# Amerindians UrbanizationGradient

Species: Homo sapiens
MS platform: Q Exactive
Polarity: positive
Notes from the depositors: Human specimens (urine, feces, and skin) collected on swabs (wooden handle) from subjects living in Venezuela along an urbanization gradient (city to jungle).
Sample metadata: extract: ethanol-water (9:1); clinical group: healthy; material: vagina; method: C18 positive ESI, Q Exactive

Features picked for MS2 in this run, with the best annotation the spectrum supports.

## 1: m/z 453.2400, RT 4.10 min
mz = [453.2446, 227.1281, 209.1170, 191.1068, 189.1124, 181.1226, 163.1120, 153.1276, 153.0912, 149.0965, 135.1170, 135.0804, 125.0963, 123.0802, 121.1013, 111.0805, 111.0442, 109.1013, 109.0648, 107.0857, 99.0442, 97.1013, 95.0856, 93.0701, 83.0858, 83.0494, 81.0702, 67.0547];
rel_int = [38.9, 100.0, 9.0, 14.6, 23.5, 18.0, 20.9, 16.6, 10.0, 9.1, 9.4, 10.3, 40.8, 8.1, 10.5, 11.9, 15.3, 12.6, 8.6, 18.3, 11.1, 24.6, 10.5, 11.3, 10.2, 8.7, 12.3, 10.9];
assignment = ["C26H38KO4+ precursor", "C12H19O4+", "C12H17O3+", "C12H15O2+", "C9H17O4+", "C11H17O2+", "C11H15O+", "C10H17O+", "C9H13O2+", "C10H13O+", "C10H15+", "C9H11O+", "", "", "", "C7H11O+", "C6H7O2+", "C8H13+", "C7H9O+", "C8H11+", "C5H7O2+", "C7H13+", "C7H11+", "C7H9+", "C6H11+", "C5H7O+", "C6H9+", "C5H7+"]
Assignment: Composition C26H38KO4+; not identified further. This ion alone may not settle the call.

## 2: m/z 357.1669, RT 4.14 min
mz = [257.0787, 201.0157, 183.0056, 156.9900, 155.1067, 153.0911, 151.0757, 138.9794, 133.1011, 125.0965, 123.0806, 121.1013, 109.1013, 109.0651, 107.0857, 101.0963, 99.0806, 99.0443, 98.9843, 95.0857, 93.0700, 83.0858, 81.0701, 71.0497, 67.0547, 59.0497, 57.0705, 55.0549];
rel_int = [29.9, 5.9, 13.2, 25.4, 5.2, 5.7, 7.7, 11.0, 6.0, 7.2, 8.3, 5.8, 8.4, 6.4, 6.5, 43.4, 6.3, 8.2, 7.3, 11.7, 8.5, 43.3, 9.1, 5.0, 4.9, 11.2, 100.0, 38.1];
assignment = ["C8H18O7P+", "C4H10O7P+", "C4H8O6P+", "C2H6O6P+", "C9H15O2+", "C9H13O2+", "C9H11O2+", "C2H4O5P+", "C10H13+", "", "", "", "C8H13+", "C7H9O+", "C8H11+", "C6H13O+", "C6H11O+", "C5H7O2+", "H4O4P+", "C7H11+", "C7H9+", "C6H11+", "C6H9+", "C4H7O+", "C5H7+", "C3H7O+", "C4H9+", "C4H7+"]
Assignment: C14H30O8P+; most likely C14H29O8P as [M+H]+. No structure assigned.
Structure candidates for C14H29O8P [M+H]+, most likely first: CCCCOCCOP(=O)(OCCOCCCC)OCC(=O)O (in silico): 0.15 | none of these: 0.85

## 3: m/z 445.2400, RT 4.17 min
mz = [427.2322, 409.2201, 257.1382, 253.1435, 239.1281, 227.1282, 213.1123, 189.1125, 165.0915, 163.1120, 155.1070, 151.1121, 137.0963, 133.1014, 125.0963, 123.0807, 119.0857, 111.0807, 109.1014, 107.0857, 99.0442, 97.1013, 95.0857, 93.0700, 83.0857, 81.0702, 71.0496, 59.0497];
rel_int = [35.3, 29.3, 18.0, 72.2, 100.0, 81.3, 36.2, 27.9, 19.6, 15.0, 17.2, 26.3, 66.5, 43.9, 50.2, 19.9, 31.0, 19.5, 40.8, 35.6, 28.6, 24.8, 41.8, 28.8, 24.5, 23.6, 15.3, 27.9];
assignment = ["C22H35O8+ (loss of H2O)", "C22H33O7+ (loss of 2 H2O)", "C13H21O5+", "C14H21O4+", "C13H19O4+", "C12H19O4+", "C11H17O4+", "C9H17O4+", "C10H13O2+", "C11H15O+", "C9H15O2+", "C10H15O+", "C9H13O+", "C10H13+", "", "", "C9H11+", "C7H11O+", "C8H13+", "C8H11+", "C5H7O2+", "C7H13+", "C7H11+", "C7H9+", "C6H11+", "C6H9+", "C4H7O+", "C3H7O+"]
Assignment: Composition C22H37O9+; not identified further.

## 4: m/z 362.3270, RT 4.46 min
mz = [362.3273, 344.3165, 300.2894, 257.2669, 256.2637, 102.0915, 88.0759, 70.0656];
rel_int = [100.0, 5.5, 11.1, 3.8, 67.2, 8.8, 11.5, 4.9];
assignment = ["C20H44NO4+ precursor", "C20H42NO3+ (loss of H2O)", "C18H38NO2+ (loss of C2H6O2)", "", "C16H34NO+", "C5H12NO+", "C4H10NO+", "C4H8N+"]
Assignment: Composition C20H44NO4+; not identified further.

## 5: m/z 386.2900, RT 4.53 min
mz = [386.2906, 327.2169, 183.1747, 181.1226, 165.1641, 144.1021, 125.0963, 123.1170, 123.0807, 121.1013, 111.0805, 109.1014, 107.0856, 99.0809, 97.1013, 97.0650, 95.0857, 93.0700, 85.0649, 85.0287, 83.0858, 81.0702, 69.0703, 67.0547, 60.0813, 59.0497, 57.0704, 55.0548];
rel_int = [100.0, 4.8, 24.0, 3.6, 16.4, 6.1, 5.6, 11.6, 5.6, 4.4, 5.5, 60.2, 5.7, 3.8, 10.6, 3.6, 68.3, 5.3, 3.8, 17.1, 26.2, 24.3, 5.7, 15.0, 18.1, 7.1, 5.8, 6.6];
assignment = ["C21H40NO5+ precursor", "C18H31O5+ (loss of C3H9N)", "C12H23O+", "C11H17O2+", "C12H21+", "C7H14NO2+", "", "C9H15+", "", "", "C7H11O+", "C8H13+", "C8H11+", "C6H11O+", "C7H13+", "C6H9O+", "C7H11+", "C7H9+", "C5H9O+", "C4H5O2+", "C6H11+", "C6H9+", "C5H9+", "C5H7+", "C3H10N+", "C3H7O+", "C4H9+", "C4H7+"]
Assignment: Composition C21H40NO5+; not identified further.
